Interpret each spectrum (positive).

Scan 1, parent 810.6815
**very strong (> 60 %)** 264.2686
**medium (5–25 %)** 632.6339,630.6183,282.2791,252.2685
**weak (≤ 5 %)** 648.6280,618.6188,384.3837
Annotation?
Fragments are those of a hexosylceramide. Mass fits HexCer 18:1;O2/24:1, C48H91NO8, as [M+H]+. Double-bond positions are not determined. tR 24.2 min.
Peak assignments: m/z 632.6339 C42H82NO2+ | m/z 630.6183 C42H80NO2+ | m/z 282.2791 C18H36NO+ | m/z 264.2686 C18H34N+ | m/z 252.2685 C17H34N+

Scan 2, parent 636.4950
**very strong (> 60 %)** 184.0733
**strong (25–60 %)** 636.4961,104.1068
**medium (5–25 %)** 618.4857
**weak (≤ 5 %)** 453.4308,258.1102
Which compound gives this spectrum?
Lipid LPC 26:0 (C34H70NO7P, [M+H]+), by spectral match. The spectrum gives chain length, not branching or attachment site. Compound class: lysophosphatidylcholine. tR 18.2 min.
Peak assignments: m/z 636.4961 precursor | m/z 453.4308 C29H57O3+ | m/z 184.0733 C5H15NO4P+ | m/z 104.1068 C5H14NO+

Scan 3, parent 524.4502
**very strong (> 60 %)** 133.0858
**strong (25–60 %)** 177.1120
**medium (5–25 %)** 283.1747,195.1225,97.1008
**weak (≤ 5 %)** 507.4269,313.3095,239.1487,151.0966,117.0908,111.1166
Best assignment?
C28H62NO7+; most likely C28H58O7 as [M+NH4]+. No structure assigned. Class: Organooxygen compounds. tR 10.8 min.
Peak assignments: m/z 507.4269 C28H59O7+ (loss of NH3) | m/z 283.1747 C12H27O7+ | m/z 239.1487 C10H23O6+ | m/z 195.1225 C8H19O5+ | m/z 117.0908 C6H13O2+ | m/z 97.1008 C7H13+
Structure candidates for C28H58O7 [M+NH4]+, most likely first: CCCCCCCCCCCCCCCCOCCOCCOCCOCCOCCOCCO 47% | not listed 53%

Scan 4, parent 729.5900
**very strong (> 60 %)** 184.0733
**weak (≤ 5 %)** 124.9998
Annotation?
[M+H]+ of SM 36:2;O2, C41H81N2O6P. tR 18.8 min.
Peak assignments: m/z 184.0733 C5H15NO4P+

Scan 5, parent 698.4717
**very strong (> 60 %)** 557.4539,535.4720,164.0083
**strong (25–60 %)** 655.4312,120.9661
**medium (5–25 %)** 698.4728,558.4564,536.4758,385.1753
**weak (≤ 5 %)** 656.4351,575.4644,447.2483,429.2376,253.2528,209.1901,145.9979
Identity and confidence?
C36H70NNaO8P+; most likely C36H70NO8P as [M+Na]+. No structure assigned. Class: Glycerophospholipids. tR 18.0 min.
Peak assignments: m/z 698.4728 precursor | m/z 655.4312 C34H65NaO8P+ (loss of C2H5N) | m/z 575.4644 C34H64NaO5+ | m/z 557.4539 C34H62NaO4+ | m/z 535.4720 C34H63O4+ | m/z 429.2376 C20H39NaO6P+ | m/z 385.1753 C17H31NaO6P+ | m/z 164.0083 C2H8NNaO4P+ | m/z 145.9979 C2H6NNaO3P+

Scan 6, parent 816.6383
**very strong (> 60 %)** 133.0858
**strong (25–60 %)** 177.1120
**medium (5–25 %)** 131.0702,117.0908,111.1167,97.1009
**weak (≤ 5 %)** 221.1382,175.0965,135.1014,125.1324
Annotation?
C42H90NO13+; most likely C42H86O13 as [M+NH4]+. No structure assigned. Class: Organooxygen compounds. tR 11.6 min.
Peak assignments: m/z 177.1120 C8H17O4+ | m/z 133.0858 C6H13O3+ | m/z 131.0702 C6H11O3+ | m/z 117.0908 C6H13O2+ | m/z 111.1167 C8H15+ | m/z 97.1009 C7H13+
Structure candidates for C42H86O13 [M+NH4]+, most likely first: CCCCCCCCCCCCCCCCCCOCCOCCOCCOCCOCCOCCOCCOCCOCCOCCOCCOCCO 49% | not listed 51%

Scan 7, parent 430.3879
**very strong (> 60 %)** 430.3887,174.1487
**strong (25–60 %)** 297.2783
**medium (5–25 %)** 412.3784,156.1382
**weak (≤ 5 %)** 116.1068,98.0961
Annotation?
C25H52NO4+; most likely C25H51NO4 as [M+H]+. No structure assigned. Class: Fatty Acyls. tR 12.2 min.
Peak assignments: m/z 430.3887 precursor | m/z 412.3784 C25H50NO3+ (loss of H2O) | m/z 297.2783 C19H37O2+ | m/z 174.1487 C9H20NO2+ | m/z 156.1382 C9H18NO+
Structure candidates for C25H51NO4 [M+H]+, most likely first: CCCCCCCCCCCCCCCC(=O)OC(C)CN(CC(C)O)CC(C)O (in silico) 17% | not listed 83%

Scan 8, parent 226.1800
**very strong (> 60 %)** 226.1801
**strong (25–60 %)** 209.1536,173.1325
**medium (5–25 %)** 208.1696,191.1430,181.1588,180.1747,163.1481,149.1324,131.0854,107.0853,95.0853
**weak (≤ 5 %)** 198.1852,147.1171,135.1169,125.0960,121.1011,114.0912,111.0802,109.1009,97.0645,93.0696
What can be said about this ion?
The ion is C13H24NO2+. tR 9.8 min.
Peak assignments: m/z 226.1801 precursor | m/z 209.1536 C13H21O2+ (loss of NH3) | m/z 208.1696 C13H22NO+ (loss of H2O) | m/z 198.1852 C12H24NO+ (loss of CO) | m/z 191.1430 C13H19O+ (loss of H2O + NH3) | m/z 181.1588 C12H21O+ (loss of CH3NO) | m/z 180.1747 C12H22N+ (loss of CH2O2) | m/z 173.1325 C13H17+ (loss of 2 H2O + NH3) | m/z 163.1481 C12H19+ (loss of CH5NO2) | m/z 149.1324 C11H17+ (loss of C2H7NO2) | m/z 147.1171 C11H15+ (loss of C2H9NO2) | m/z 135.1169 C10H15+ (loss of C3H9NO2) | m/z 131.0854 C10H11+ (loss of C3H13NO2) | m/z 125.0960 C8H13O+ | m/z 121.1011 C9H13+ | m/z 111.0802 C7H11O+ | m/z 109.1009 C8H13+ | m/z 107.0853 C8H11+ | m/z 97.0645 C6H9O+ | m/z 95.0853 C7H11+ | m/z 93.0696 C7H9+

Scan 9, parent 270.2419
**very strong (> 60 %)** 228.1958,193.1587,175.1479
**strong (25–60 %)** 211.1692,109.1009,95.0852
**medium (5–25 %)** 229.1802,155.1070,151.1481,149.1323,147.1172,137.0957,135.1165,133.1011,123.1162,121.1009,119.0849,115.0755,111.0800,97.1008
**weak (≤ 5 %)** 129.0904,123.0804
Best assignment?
The ion is C16H32NO2+. tR 9.8 min.
Peak assignments: m/z 228.1958 C13H26NO2+ (loss of C3H6) | m/z 211.1692 C13H23O2+ (loss of C3H9N) | m/z 193.1587 C13H21O+ (loss of C3H11NO) | m/z 175.1479 C13H19+ (loss of C3H13NO2) | m/z 155.1070 C9H15O2+ | m/z 151.1481 C11H19+ | m/z 147.1172 C11H15+ | m/z 137.0957 C9H13O+ | m/z 135.1165 C10H15+ | m/z 133.1011 C10H13+ | m/z 129.0904 C7H13O2+ | m/z 123.1162 C9H15+ | m/z 121.1009 C9H13+ | m/z 119.0849 C9H11+ | m/z 115.0755 C6H11O2+ | m/z 111.0800 C7H11O+ | m/z 109.1009 C8H13+ | m/z 97.1008 C7H13+ | m/z 95.0852 C7H11+

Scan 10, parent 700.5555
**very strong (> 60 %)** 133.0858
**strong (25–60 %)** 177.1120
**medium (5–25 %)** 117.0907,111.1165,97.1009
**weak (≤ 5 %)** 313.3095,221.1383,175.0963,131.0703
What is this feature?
C36H78NO11+; most likely C36H74O11 as [M+NH4]+. No structure assigned. Class: Organooxygen compounds. tR 10.0 min.
Peak assignments: m/z 177.1120 C8H17O4+ | m/z 133.0858 C6H13O3+ | m/z 131.0703 C6H11O3+ | m/z 117.0907 C6H13O2+ | m/z 111.1165 C8H15+ | m/z 97.1009 C7H13+
Structure candidates for C36H74O11 [M+NH4]+, most likely first: CCCCCCCCCCCCCCCCOCCOCCOCCOCCOCCOCCOCCOCCOCCOCCO 50% | not listed 50%

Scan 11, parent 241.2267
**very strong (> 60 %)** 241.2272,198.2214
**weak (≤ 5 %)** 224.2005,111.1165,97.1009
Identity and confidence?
C14H29N2O+; most likely C14H28N2O as [M+H]+. No structure assigned. tR 7.3 min.
Peak assignments: m/z 241.2272 precursor | m/z 224.2005 C14H26NO+ (loss of NH3) | m/z 198.2214 C13H28N+ (loss of HNCO) | m/z 97.1009 C7H13+
Structure candidates for C14H28N2O [M+H]+, most likely first: 1,3-diazacyclohexadecan-2-one, O=C1NCCCCCCCCCCCCCN1 19% | not listed 81%

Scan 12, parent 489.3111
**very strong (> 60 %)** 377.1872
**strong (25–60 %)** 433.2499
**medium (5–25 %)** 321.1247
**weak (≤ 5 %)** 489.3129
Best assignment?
C29H46O4P+; most likely C29H45O4P as [M+H]+. No structure assigned. tR 12.6 min.
Peak assignments: m/z 489.3129 precursor | m/z 433.2499 C25H38O4P+ (loss of C4H8) | m/z 377.1872 C21H30O4P+ | m/z 321.1247 C17H22O4P+
Structure candidates for C29H45O4P [M+H]+, most likely first: bis(2,4-ditert-butylphenyl) methyl phosphate, COP(=O)(Oc1ccc(C(C)(C)C)cc1C(C)(C)C)Oc1ccc(C(C)(C)C)cc1C(C)(C)C 37% | not listed 63%

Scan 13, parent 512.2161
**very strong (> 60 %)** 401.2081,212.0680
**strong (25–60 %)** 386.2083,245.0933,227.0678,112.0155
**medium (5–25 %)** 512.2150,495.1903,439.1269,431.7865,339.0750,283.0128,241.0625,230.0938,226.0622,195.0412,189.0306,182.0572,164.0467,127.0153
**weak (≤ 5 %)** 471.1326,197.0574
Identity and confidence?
The ion is best explained as C21H40NO9P2+. tR 4.0 min.
Peak assignments: m/z 512.2150 precursor | m/z 495.1903 C21H37O9P2+ (loss of NH3) | m/z 439.1269 C17H29O9P2+ (loss of C4H11N) | m/z 401.2081 C20H34O6P+ | m/z 386.2083 C19H33NO5P+ | m/z 339.0750 C12H21O7P2+ | m/z 283.0128 C8H13O7P2+ | m/z 245.0933 C11H18O4P+ | m/z 241.0625 C11H14O4P+ | m/z 230.0938 C10H17NO3P+ | m/z 227.0678 C7H16O6P+ | m/z 226.0622 C10H13NO3P+ | m/z 212.0680 C6H15NO5P+ | m/z 195.0412 C6H12O5P+ | m/z 189.0306 C7H10O4P+ | m/z 182.0572 C5H13NO4P+ | m/z 164.0467 C5H11NO3P+ | m/z 127.0153 C2H8O4P+

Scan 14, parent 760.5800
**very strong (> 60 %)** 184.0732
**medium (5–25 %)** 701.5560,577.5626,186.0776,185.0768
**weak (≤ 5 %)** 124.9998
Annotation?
Level 3: PC 34:1 | C42H82NO8P | [M+H]+. tR 19.0 min.
Peak assignments: m/z 184.0732 C5H15NO4P+

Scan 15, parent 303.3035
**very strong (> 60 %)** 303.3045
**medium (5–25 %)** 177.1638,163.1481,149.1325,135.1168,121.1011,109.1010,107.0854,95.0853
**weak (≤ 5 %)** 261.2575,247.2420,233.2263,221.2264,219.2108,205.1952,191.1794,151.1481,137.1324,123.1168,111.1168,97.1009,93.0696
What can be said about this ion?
The ion is C22H39+. Possibly formed in the source. tR 13.8 min.
Peak assignments: m/z 303.3045 precursor | m/z 261.2575 C19H33+ (loss of C3H6) | m/z 247.2420 C18H31+ (loss of C4H8) | m/z 233.2263 C17H29+ (loss of C5H10) | m/z 221.2264 C16H29+ (loss of C6H10) | m/z 219.2108 C16H27+ (loss of C6H12) | m/z 205.1952 C15H25+ (loss of C7H14) | m/z 191.1794 C14H23+ | m/z 177.1638 C13H21+ | m/z 163.1481 C12H19+ | m/z 151.1481 C11H19+ | m/z 149.1325 C11H17+ | m/z 137.1324 C10H17+ | m/z 135.1168 C10H15+ | m/z 123.1168 C9H15+ | m/z 121.1011 C9H13+ | m/z 111.1168 C8H15+ | m/z 109.1010 C8H13+ | m/z 107.0854 C8H11+ | m/z 97.1009 C7H13+ | m/z 95.0853 C7H11+ | m/z 93.0696 C7H9+

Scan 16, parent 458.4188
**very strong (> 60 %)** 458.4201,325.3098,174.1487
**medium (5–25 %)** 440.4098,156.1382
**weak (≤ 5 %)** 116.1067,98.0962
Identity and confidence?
The ion is C27H56NO4+. Class: Fatty Acyls. tR 14.9 min.
Peak assignments: m/z 458.4201 precursor | m/z 440.4098 C27H54NO3+ (loss of H2O) | m/z 325.3098 C21H41O2+ | m/z 174.1487 C9H20NO2+ | m/z 156.1382 C9H18NO+

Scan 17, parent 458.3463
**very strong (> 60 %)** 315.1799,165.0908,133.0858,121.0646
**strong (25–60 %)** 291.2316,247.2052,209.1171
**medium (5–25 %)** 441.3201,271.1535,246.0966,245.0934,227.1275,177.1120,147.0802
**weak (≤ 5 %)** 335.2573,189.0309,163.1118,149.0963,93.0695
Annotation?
C25H48NO6+; most likely C25H44O6 as [M+NH4]+. No structure assigned. Class: Benzene and substituted derivatives. tR 6.9 min.
Peak assignments: m/z 441.3201 C25H45O6+ (loss of NH3) | m/z 315.1799 C16H27O6+ | m/z 271.1535 C14H23O5+ | m/z 247.2052 C17H27O+ | m/z 246.0966 C10H16NO6+ | m/z 227.1275 C12H19O4+ | m/z 209.1171 C12H17O3+ | m/z 165.0908 C10H13O2+ | m/z 147.0802 C10H11O+ | m/z 121.0646 C8H9O+
Structure candidates for C25H44O6 [M+NH4]+, most likely first: CCCCCCC(C)(C)c1ccc(OCCOCCOCCOCCOCCO)cc1 43% | CCCCCCCCCc1ccc(OCCOCCOCCOCCOCCO)cc1 11% | CCCCCC(C)(CC)c1ccc(OCCOCCOCCOCCOCCO)cc1 4% | CCC(C)CCC(CC)c1ccc(OCCOCCOCCOCCOCCO)cc1 4% | not listed 38%

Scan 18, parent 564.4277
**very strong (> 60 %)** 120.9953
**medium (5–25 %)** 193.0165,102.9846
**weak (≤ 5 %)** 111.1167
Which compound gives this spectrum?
The ion is C30H62NO6S+. tR 16.7 min.
Peak assignments: m/z 193.0165 C6H9O5S+ | m/z 120.9953 C3H5O3S+ | m/z 102.9846 C3H3O2S+

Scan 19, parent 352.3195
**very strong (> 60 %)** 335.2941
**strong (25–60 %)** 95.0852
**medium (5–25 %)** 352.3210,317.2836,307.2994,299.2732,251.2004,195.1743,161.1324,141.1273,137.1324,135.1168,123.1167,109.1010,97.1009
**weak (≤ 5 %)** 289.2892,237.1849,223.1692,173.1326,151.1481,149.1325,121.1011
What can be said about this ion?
The ion is C22H42NO2+. tR 7.8 min.
Peak assignments: m/z 352.3210 precursor | m/z 335.2941 C22H39O2+ (loss of NH3) | m/z 317.2836 C22H37O+ (loss of H2O + NH3) | m/z 307.2994 C21H39O+ (loss of CH3NO) | m/z 299.2732 C22H35+ (loss of 2 H2O + NH3) | m/z 251.2004 C16H27O2+ | m/z 195.1743 C13H23O+ | m/z 161.1324 C12H17+ | m/z 151.1481 C11H19+ | m/z 141.1273 C9H17O+ | m/z 137.1324 C10H17+ | m/z 135.1168 C10H15+ | m/z 123.1167 C9H15+ | m/z 121.1011 C9H13+ | m/z 109.1010 C8H13+ | m/z 97.1009 C7H13+ | m/z 95.0852 C7H11+

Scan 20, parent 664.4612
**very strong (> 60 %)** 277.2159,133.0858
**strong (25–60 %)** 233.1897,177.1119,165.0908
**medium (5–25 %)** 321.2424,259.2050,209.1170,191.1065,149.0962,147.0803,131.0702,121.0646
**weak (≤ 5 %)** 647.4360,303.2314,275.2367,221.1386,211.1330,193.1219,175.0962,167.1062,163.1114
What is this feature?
C34H66NO11+; most likely C34H62O11 as [M+NH4]+. No structure assigned. Class: Benzene and substituted derivatives. tR 5.7 min.
Peak assignments: m/z 321.2424 C20H33O3+ | m/z 277.2159 C18H29O2+ | m/z 259.2050 C18H27O+ | m/z 233.1897 C16H25O+ | m/z 209.1170 C12H17O3+ | m/z 191.1065 C12H15O2+ | m/z 177.1119 C8H17O4+ | m/z 175.0962 C8H15O4+ | m/z 165.0908 C10H13O2+ | m/z 149.0962 C10H13O+ | m/z 147.0803 C10H11O+ | m/z 133.0858 C6H13O3+ | m/z 131.0702 C6H11O3+ | m/z 121.0646 C8H9O+
Structure candidates for C34H62O11 [M+NH4]+, most likely first: Oxtoxynol-10, CC(C)(C)CC(C)(C)c1ccc(OCCOCCOCCOCCOCCOCCOCCOCCOCCOCCO)cc1 47% | CCCCCCCCc1ccc(OCCOCCOCCOCCOCCOCCOCCOCCOCCOCCO)cc1 9% | CCCCCC(C)(C)c1ccc(OCCOCCOCCOCCOCCOCCOCCOCCOCCOCCO)cc1 3% | not listed 41%

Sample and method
Source: Homo sapiens
Instrument: LTQ Velos ETD
Study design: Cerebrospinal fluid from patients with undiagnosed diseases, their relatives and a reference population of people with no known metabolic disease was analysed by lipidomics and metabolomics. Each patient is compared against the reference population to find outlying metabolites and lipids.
Sample metadata: clinical group: undiagnosed disease patient or relative; method: LC-MS/MS lipidomics, positive mode; material: cerebrospinal fluid
Dataset: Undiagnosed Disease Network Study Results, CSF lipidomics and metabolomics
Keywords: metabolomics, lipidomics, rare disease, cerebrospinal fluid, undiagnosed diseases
